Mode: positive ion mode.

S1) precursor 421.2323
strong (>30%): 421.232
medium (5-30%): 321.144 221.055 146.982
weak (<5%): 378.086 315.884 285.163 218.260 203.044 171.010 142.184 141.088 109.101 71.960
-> Peaks explained: 321.144 C12H27NaO6P+, 221.055 C6H15NaO5P+, 146.982 C2H5NaO4P+. Ion C18H39NaO7P+, likely [M+Na]+ of C18H39O7P; structure open. Class: Organic phosphoric acids and derivatives. Confidence 0.98. tR 21.6 min.
Chance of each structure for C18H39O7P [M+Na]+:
0.17 Tri(butoxyethyl)phosphate, CCCCOCCOP(=O)(OCCOCCCC)OCCOCCCC
0.83 other

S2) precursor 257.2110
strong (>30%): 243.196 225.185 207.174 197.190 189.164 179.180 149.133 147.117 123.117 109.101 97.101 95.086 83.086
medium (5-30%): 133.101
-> Assigned ions: 225.185 C14H25O2+, 189.164 C14H21+, 179.180 C13H23+. Ion C15H29O3+, likely [M+H]+ of C15H28O3; structure open. Confidence 0.98. tR 21.6 min.

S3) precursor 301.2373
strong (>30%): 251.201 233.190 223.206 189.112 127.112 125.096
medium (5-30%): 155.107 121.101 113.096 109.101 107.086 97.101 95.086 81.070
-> Ion C17H33O4+, likely [M+H]+ of C17H32O4; structure open. Confidence 0.96. tR 21.6 min.

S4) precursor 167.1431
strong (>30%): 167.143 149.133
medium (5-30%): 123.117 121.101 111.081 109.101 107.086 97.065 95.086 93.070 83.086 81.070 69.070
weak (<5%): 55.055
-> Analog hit: 12-Hydroxy lauric acid | O=C(O)CCCCCCCCCCCO | [M+H-2H2O]+ | delta -14.0157 | -CH2. That gives C11H19O+. tR 21.6 min.

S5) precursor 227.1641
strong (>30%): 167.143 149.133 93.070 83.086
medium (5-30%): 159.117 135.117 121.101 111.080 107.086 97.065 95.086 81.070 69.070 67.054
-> Fragments: 167.143 C11H19O+, 149.133 C11H17+, 83.086 C6H11+. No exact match. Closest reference: Dodecanedioic acid, O=C(O)CCCCCCCCCCC(=O)O ([M+H-H2O]+ 213.1485), shifted by +14.0157 (+CH2). That gives C13H23O3+. Suggests one more CH2 (methylated form or homolog). The scaffold is a hypothesis. tR 21.6 min.

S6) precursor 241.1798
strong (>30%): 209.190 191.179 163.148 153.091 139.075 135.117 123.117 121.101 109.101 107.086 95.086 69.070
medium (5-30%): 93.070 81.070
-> Fragment formulas: 153.091 C9H13O2+, 109.101 C8H13+. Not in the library, but it fragments like FA 14:1 offset by +13.9793 = +O -H2. Likely C14H24O3, observed as [M+H]+. The scaffold is a hypothesis. tR 21.7 min.

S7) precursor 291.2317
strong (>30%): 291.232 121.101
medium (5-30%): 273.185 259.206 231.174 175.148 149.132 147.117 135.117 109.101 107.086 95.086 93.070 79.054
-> Peaks explained: 135.117 C10H15+, 121.101 C9H13+, 107.086 C8H11+. Ion formula C19H31O2+; adduct and structure open. Class: Fatty Acyls. Confidence 1.00. tR 21.7 min.

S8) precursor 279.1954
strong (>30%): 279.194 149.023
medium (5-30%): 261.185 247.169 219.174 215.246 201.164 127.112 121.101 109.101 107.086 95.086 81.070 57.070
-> Unknown. tR 21.7 min.

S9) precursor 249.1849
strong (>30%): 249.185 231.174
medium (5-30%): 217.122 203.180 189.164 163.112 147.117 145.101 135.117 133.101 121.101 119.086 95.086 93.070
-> Main product ions: 231.174 C16H23O+, 203.180 C15H23+, 133.101 C10H13+. Ion formula C16H25O2+; adduct and structure open. Confidence 0.99. tR 21.7 min.

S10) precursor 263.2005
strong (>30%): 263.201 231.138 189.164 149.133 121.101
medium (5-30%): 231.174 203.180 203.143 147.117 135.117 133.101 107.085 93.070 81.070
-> Ion formula C17H27O2+; adduct and structure open. Confidence 1.00. tR 21.7 min.

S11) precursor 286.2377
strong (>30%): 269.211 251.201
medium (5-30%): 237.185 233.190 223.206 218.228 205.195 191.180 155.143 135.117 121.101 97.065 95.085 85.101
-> Fragment formulas: 269.211 C16H29O3+, 251.201 C16H27O2+, 237.185 C15H25O2+, 223.206 C15H27O+, 205.195 C15H25+, 155.143 C10H19O+. Ion formula C16H32NO3+; adduct and structure open. Confidence 1.00. tR 21.7 min.

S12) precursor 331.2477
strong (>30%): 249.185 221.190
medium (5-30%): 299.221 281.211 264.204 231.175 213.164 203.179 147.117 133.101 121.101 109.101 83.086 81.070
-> Ion C18H35O5+, likely [M+H]+ of C18H34O5; structure open. Class: Fatty Acyls. Confidence 0.97. tR 21.8 min.
Chance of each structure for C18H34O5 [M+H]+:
0.12 COC(=O)CCCCCCCC(O)CCCCCCC(=O)OC (in silico)
0.88 other

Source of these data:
Listed for the study as a whole: Synechococcus, environmental samples
Acquired on: Q Exactive HF
Preparation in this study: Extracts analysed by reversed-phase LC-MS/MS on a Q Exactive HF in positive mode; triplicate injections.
Method: positive mode LC-MS/MS, Q Exactive HF
Data set: DOM Interlab-LCMS 2021 - Lab24
Repository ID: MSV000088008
